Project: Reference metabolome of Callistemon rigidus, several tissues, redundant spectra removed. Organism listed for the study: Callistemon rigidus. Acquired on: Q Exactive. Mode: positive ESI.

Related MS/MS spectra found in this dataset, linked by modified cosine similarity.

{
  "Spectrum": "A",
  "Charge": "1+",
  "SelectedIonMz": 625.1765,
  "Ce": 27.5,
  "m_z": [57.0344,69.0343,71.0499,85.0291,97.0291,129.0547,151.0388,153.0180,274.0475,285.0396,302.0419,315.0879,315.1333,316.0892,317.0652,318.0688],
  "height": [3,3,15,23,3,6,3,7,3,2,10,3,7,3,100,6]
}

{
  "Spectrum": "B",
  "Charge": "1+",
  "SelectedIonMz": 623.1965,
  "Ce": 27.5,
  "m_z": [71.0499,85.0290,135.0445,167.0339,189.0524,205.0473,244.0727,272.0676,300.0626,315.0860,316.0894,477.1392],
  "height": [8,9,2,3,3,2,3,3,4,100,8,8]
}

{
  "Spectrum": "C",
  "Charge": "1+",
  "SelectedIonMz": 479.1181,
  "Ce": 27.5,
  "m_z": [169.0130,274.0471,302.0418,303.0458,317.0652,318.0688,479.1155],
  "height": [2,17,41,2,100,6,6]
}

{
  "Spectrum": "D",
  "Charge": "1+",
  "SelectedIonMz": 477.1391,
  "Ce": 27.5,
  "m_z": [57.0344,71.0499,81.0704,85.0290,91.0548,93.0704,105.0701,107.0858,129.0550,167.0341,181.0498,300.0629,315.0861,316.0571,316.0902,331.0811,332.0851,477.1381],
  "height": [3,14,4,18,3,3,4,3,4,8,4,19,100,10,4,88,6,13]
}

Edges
A = B +O -CH2 (1.9800)
A = C +C6H10O4 (146.0584)
B = D +C6H10O4 (146.0574)

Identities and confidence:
A: Fragments: 317.0652 C16H13O7+, 85.0291 C4H5O2+. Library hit: isorhamnetin-3-O-rutinoside; C28H32O16; [M+H]+; COc1cc(-c2oc3cc(O)cc(O)c3c(=O)c2OC2OC(COC3OC(C)C(O)C(O)C3O)C(O)C(O)C2O)ccc1O. Could also be Isorhamnetin 3-O-neohesperidoside (COc1cc(-c2oc3cc(O)cc(O)c3c(=O)c2OC2OC(CO)C(O)C(O)C2OC2OC(C)C(O)C(O)C2O)ccc1O). Class: Phenylpropanoids and polyketides > Flavonoids.
B: Assigned ions: 477.1392 C23H25O11+, 315.0860 C17H15O6+, 85.0290 C4H5O2+, 71.0499 C4H7O+. Level 3: related to the [M+H]+ ion of a known compound, COc1ccc(-c2oc3cc(OC4OC(C)C(O)C(O)C4O)cc(O)c3c(=O)c2OC2OC(CO)C(O)C(O)C2O)cc1, with +CH2 (+14.0157 Da). Ion C29H35O15+, neutral C29H34O15. Likely change: one more CH2 (methylated form or homolog).
C: The ion is C22H23O12+. Likely class: Flavonoids. Estimated probability 1.00.
D: Assigned ions: 331.0811 C17H15O7+, 315.0861 C17H15O6+, 85.0290 C4H5O2+. Likely formula C23H24O11 ([M+H]+, ion C23H25O11+). Likely class: Flavonoids. Estimated probability 0.97.
